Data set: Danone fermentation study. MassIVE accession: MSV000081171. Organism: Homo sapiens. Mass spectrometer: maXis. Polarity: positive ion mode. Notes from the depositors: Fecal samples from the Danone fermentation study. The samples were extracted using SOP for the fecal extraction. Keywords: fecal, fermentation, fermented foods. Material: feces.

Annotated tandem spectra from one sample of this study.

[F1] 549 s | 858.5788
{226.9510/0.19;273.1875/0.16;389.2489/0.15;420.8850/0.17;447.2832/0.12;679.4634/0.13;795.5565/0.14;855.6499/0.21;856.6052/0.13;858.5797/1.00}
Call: Unassigned.

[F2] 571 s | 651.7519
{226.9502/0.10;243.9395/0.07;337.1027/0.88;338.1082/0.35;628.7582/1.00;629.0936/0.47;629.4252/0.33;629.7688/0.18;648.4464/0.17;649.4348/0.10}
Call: No annotation.

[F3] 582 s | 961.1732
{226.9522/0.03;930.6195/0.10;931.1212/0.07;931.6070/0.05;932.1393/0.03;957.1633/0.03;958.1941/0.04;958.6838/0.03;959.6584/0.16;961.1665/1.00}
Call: No annotation.

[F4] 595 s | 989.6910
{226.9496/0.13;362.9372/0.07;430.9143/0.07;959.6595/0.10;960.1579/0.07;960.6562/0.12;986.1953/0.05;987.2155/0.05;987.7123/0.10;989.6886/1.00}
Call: No annotation.

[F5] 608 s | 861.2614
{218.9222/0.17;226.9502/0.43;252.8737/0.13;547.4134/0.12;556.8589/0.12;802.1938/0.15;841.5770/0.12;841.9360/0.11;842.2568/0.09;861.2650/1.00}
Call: Not annotated.

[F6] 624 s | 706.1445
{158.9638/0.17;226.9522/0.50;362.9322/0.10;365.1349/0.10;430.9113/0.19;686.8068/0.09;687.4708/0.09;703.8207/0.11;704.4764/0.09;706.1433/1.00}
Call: Formula only (level 4): C27H30F2N3O15P, [M+H]+.
Peaks: 226.9522 C3F2N3O5P+•; 706.1433 precursor

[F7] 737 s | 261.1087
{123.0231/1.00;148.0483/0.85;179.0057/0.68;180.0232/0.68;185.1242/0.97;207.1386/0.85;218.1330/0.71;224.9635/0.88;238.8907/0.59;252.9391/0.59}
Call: No annotation.

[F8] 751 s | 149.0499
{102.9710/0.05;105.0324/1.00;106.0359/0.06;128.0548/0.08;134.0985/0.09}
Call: No annotation.

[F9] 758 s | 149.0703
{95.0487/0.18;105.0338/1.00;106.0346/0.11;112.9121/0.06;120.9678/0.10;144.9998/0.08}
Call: Composition C8H9N2O+; not identified further. (p = 0.99).
Peaks: 95.0487 C6H7O+ loss of C2H2N2; 105.0338 C7H5O+ loss of CH4N2
